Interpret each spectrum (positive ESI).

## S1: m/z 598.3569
{84.043, 5.1}
{86.097, 9.0} [C5H12N+]
{101.072, 24.2} [C4H9N2O+]
{129.068, 3.5}
{129.103, 10.5} [C6H13N2O+]
{130.085, 10.0} [C6H12NO2+]
{147.113, 18.1} [C6H15N2O2+]
{183.113, 14.6} [C9H15N2O2+]
{187.143, 5.0}
{211.108, 15.5} [C10H15N2O3+]
{214.156, 6.0} [C10H20N3O2+]
{215.141, 4.0}
{228.134, 8.3} [C10H18N3O3+]
{260.197, 11.3} [C12H26N3O3+]
{311.170, 4.4} [C13H27O8+]
{339.167, 65.0} [C15H23N4O5+]
{340.167, 6.4}
{370.243, 4.4}
{371.229, 10.6} [C17H31N4O5+]
{372.232, 4.1}
{388.258, 3.9}
{598.355, 100.0} [C27H48N7O8+ (precursor)]
Result: Likely formula C27H47N7O8 ([M+H]+, ion C27H48N7O8+). Class: Polypeptides. Retention 205 s.
Structure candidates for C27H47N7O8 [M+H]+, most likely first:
- CC(C)CC(NC(=O)C(CCC(N)=O)NC(=O)C(NC(=O)C1CCC(=O)N1)C(C)C)C(=O)NC(CCCCN)C(=O)O (in silico), p=0.08
- CCC(C)C(NC(=O)C(CCC(N)=O)NC(=O)C(NC(=O)C1CCC(=O)N1)C(C)C)C(=O)NC(CCCCN)C(=O)O (in silico), p=0.05
- not listed, p=0.87

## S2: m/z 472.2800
{72.081, 6.0} [C4H10N+]
{107.049, 12.3} [C7H7O+]
{112.110, 4.6}
{120.080, 5.2} [C8H10N+]
{137.059, 21.4} [C8H9O2+]
{179.069, 5.4}
{205.133, 9.3} [C12H17N2O+]
{206.118, 74.1} [C12H16NO2+]
{207.121, 13.2}
{223.143, 5.1}
{235.144, 20.1} [C13H19N2O2+]
{236.128, 100.0} [C13H18NO3+]
{237.132, 25.2}
{250.144, 8.2} [C14H20NO3+]
{276.210, 5.5}
{277.189, 8.8}
{294.220, 7.4}
{306.216, 13.4}
{307.204, 21.9} [C20H25N3+•]
{324.228, 5.9} [C17H30N3O3+ (C9H8O2 lost)]
{455.256, 10.5} [C26H35N2O5+ (NH3 lost)]
{472.281, 56.4} [C26H38N3O5+ (precursor)]
Result: Likely formula C26H37N3O5 ([M+H]+, ion C26H38N3O5+). Class: Phenols. Retention 222 s.
Structure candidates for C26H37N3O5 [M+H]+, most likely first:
- COc1cc(CCC(=O)NCCCN(CCCCN)C(=O)CCc2ccc(O)cc2)ccc1O (in silico), p=0.12
- COc1cc(CCC(=O)N(CCCCN)CCCNC(=O)CCc2ccc(O)cc2)ccc1O (in silico), p=0.05
- not listed, p=0.83

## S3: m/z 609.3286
{201.126, 7.7}
{299.139, 9.6} [C17H19N2O3+]
{331.163, 8.2}
{343.157, 7.7} [C21H19N4O+]
{344.169, 21.5} [C14H24N4O6+•]
{345.164, 7.7}
{358.154, 7.7} [C22H20N3O2+]
{359.160, 94.9} [C19H23N2O5+]
{360.166, 15.1}
{456.256, 8.6}
{464.216, 9.0}
{466.233, 100.0} [C26H32N3O5+ (C7H13NO2 lost)]
{467.243, 54.6} [C28H35O6+ (C5H10N4O lost)]
{468.244, 33.1}
{469.245, 12.8}
{482.240, 10.1}
{484.243, 11.4} [C26H34N3O6+ (C7H11NO lost)]
{485.248, 18.1}
{591.318, 34.0} [C33H43N4O6+ (H2O lost)]
{592.326, 14.4} [C33H44N4O6+•]
{607.325, 8.1}
{609.329, 7.2}
Result: Likely formula C33H44N4O7 ([M+H]+, ion C33H45N4O7+). Class: Tetrapyrroles and derivatives. Retention 261 s.

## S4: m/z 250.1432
{93.071, 3.7}
{103.055, 8.8} [C8H7+ (C6H13NO3 lost)]
{107.050, 3.1}
{120.081, 100.0} [C8H10N+ (C6H10O3 lost)]
{121.084, 12.7}
{131.049, 4.3} [C9H7O+ (C5H13NO2 lost)]
{149.060, 3.8}
{160.113, 5.4} [C11H14N+ (C3H6O3 lost)]
{166.086, 17.8} [C9H12NO2+ (C5H8O lost)]
Result: The ion is C14H20NO3+. Class: Carboxylic acids and derivatives. Retention 287 s.

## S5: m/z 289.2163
{105.070, 40.2} [C8H9+ (C11H20O2 lost)]
{107.087, 28.5} [C8H11+ (C11H18O2 lost)]
{119.086, 28.4} [C9H11+ (C10H18O2 lost)]
{131.086, 30.8} [C10H11+ (C9H18O2 lost)]
{135.117, 32.0} [C10H15+ (C9H14O2 lost)]
{143.084, 23.6}
{145.101, 38.6} [C11H13+ (C8H16O2 lost)]
{147.116, 48.2} [C11H15+ (C8H14O2 lost)]
{149.133, 26.2} [C11H17+ (C8H12O2 lost)]
{159.118, 55.3} [C12H15+ (C7H14O2 lost)]
{163.113, 25.8}
{171.116, 37.5} [C13H15+ (C6H14O2 lost)]
{173.134, 27.6} [C13H17+ (C6H12O2 lost)]
{175.111, 25.0}
{199.148, 23.7} [C15H19+ (C4H10O2 lost)]
{207.137, 60.2} [C13H19O2+ (C6H10 lost)]
{213.163, 39.0} [C16H21+ (C3H8O2 lost)]
{227.181, 37.1}
{245.189, 38.0}
{253.196, 66.3} [C19H25+ (2 H2O lost)]
{271.205, 63.7} [C19H27O+ (H2O lost)]
{289.216, 100.0} [C19H29O2+ (precursor)]
Result: The ion is C19H29O2+. Retention 303 s.

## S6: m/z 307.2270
{95.086, 37.2} [C7H11+]
{107.087, 44.8}
{119.087, 38.3} [C9H11+ (C10H20O3 lost)]
{131.084, 39.7}
{133.103, 38.5}
{135.117, 53.0} [C10H15+ (C9H16O3 lost)]
{145.101, 91.0} [C11H13+ (C8H18O3 lost)]
{147.118, 41.9} [C11H15+ (C8H16O3 lost)]
{149.132, 38.0} [C11H17+ (C8H14O3 lost)]
{157.101, 41.0} [C12H13+ (C7H18O3 lost)]
{159.117, 92.1} [C12H15+ (C7H16O3 lost)]
{171.116, 76.4}
{173.133, 38.0} [C13H17+ (C6H14O3 lost)]
{197.134, 33.1}
{199.148, 47.0}
{207.138, 100.0} [C13H19O2+ (C6H12O lost)]
{213.164, 44.1} [C16H21+ (C3H10O3 lost)]
{227.178, 39.8}
{245.190, 43.0} [C17H25O+ (C2H6O2 lost)]
{253.196, 91.9} [C19H25+ (3 H2O lost)]
{271.205, 95.6}
{289.216, 98.6} [C19H29O2+ (H2O lost)]
Result: The ion is C19H31O3+. Class: Steroids and steroid derivatives. Retention 303 s.
Structure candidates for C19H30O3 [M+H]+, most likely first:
- 3,17-Dihydroxyandrostan-11-one #, CC12CC(=O)C3C(CCC4CC(O)CCC43C)C1CCC2O, p=0.15
- not listed, p=0.85

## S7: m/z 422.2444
{108.081, 6.8} [C7H10N+]
{130.065, 100.0} [C9H8N+]
{131.068, 13.9}
{150.092, 3.7}
{168.102, 41.8} [C9H14NO2+]
{169.105, 6.6}
{180.102, 34.5} [C10H14NO2+]
{181.105, 4.9}
{293.186, 5.3} [C16H25N2O3+ (C9H7N lost)]
{295.145, 4.4} [C18H19N2O2+ (C7H13NO lost)]
Result: Likely formula C25H31N3O3 ([M+H]+, ion C25H32N3O3+). Retention 331 s.

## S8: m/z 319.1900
{91.055, 8.8} [C7H7+]
{93.071, 6.9}
{107.088, 6.0}
{109.101, 6.2} [C8H13+]
{121.100, 8.7}
{133.102, 9.6} [C10H13+ (C9H14O4 lost)]
{135.078, 7.2}
{135.118, 7.2} [C10H15+ (C9H12O4 lost)]
{137.096, 9.3} [C9H13O+ (C10H14O3 lost)]
{147.117, 5.8} [C11H15+ (C8H12O4 lost)]
{149.096, 12.8} [C10H13O+ (C9H14O3 lost)]
{165.091, 100.0} [C10H13O2+ (C9H14O2 lost)]
{166.095, 10.7}
{175.111, 12.5} [C12H15O+ (C7H12O3 lost)]
{177.093, 9.8}
{189.090, 12.2}
{191.105, 6.6}
{203.106, 35.6} [C13H15O2+ (C6H12O2 lost)]
{204.109, 5.9}
{255.175, 6.8} [C18H23O+ (CH2O2 + H2O lost)]
{256.263, 11.0}
{283.175, 11.0}
Result: Likely formula C19H26O4 ([M+H]+, ion C19H27O4+). Retention 336 s.

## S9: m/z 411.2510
{79.057, 1.0}
{91.055, 2.3} [C7H7+]
{107.084, 2.9}
{119.086, 30.4} [C9H11+]
{135.080, 5.2} [C9H11O+]
{145.098, 1.5}
{147.115, 1.1}
{155.087, 1.0}
{211.139, 1.1}
{227.180, 1.0}
{237.165, 1.0}
{257.187, 1.0}
{325.250, 1.4} [C21H34NaO+ (C3H2O3 lost)]
{355.265, 2.4}
{356.271, 1.8}
{395.295, 2.9}
{409.202, 1.3}
{411.250, 100.0} [C24H36NaO4+ (precursor)]
Result: Likely formula C24H36O4 ([M+Na]+, ion C24H36NaO4+). Class: Steroids and steroid derivatives. Retention 369 s.
Structure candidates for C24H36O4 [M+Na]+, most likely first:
- 3,12-Diketocholanic acid, CC(CCC(=O)O)C1CCC2C3CCC4CC(=O)CCC4(C)C3CC(=O)C12C, p=0.45
- 7alpha-hydroxy-3-oxochol-4-en-24-oate, CC(CCC(=O)O)C1CCC2C3C(O)CC4=CC(=O)CCC4(C)C3CCC12C, p=0.23
- 3,6-Diketocholanic acid, CC(CCC(=O)O)C1CCC2C3CC(=O)C4CC(=O)CCC4(C)C3CCC12C, p=0.08
- not listed, p=0.24

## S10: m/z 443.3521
{95.087, 8.2}
{107.084, 7.6}
{109.101, 13.9} [C8H13+]
{135.081, 15.7} [C9H11O+]
{151.076, 70.9} [C9H11O2+]
{163.075, 8.0} [C10H11O2+]
{165.092, 100.0} [C10H13O2+]
{166.095, 14.2}
{175.075, 21.9} [C11H11O2+]
{175.112, 8.9} [C12H15O+]
{177.091, 26.0} [C11H13O2+]
{179.071, 9.4} [C10H11O3+]
{181.086, 19.3} [C10H13O3+]
{189.091, 10.6} [C12H13O2+]
{191.109, 11.3}
{203.108, 25.1}
{204.109, 8.6}
{219.138, 8.0} [C14H19O2+]
{222.119, 10.0}
{413.339, 9.1}
{425.344, 10.7}
{443.354, 8.7} [C29H47O3+ (precursor)]
Result: The ion is C29H47O3+. Retention 446 s.

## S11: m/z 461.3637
{109.103, 16.8}
{119.086, 16.6} [C9H11+]
{137.094, 13.8}
{149.097, 15.1} [C10H13O+]
{151.076, 31.1} [C9H11O2+]
{163.076, 26.0} [C10H11O2+]
{165.091, 100.0} [C10H13O2+]
{166.094, 21.3}
{175.076, 25.2} [C11H11O2+]
{177.090, 32.1} [C11H13O2+]
{187.111, 21.5}
{189.092, 26.8}
{189.129, 21.7} [C13H17O+]
{191.105, 18.6}
{201.128, 22.1} [C14H17O+]
{203.107, 54.0} [C13H15O2+]
{204.109, 15.1}
{205.124, 30.7}
{217.123, 17.2} [C14H17O2+]
{231.140, 13.8}
{339.223, 14.3}
{345.238, 36.2}
Result: The ion is C29H49O4+. Class: Prenol lipids. Retention 449 s.
Structure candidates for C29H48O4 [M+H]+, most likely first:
- 13'-carboxy-alpha-tocopherol, Cc1c(C)c2c(c(C)c1O)CCC(C)(CCCC(C)CCCC(C)CCCC(C)C(=O)O)O2, p=0.17
- Cc1c(O)cc2c(c1C)OC(C)(CCCC(C)C(CCC(C)CCCC(C)C)C(=O)O)CC2, p=0.07
- not listed, p=0.76

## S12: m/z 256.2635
{88.076, 13.1} [C4H10NO+ (C12H24 lost)]
{102.091, 4.9} [C5H12NO+ (C11H22 lost)]
{115.965, 8.1}
{116.968, 4.4}
{130.122, 5.9} [C7H16NO+ (C9H18 lost)]
{156.892, 4.9}
{256.263, 100.0} [C16H34NO+ (precursor)]
Result: Likely formula C16H33NO ([M+H]+, ion C16H34NO+). Retention 486 s.

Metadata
Species: Acinonyx jubatus
Mass spectrometer: maXis
Study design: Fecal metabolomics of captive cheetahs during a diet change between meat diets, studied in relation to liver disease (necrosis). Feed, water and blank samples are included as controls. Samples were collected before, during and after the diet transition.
Health: healthy
Time: DAY 4
Treatment: diet change to new meat diet
Material: feces
Method: C18 positive ESI maXis
Study: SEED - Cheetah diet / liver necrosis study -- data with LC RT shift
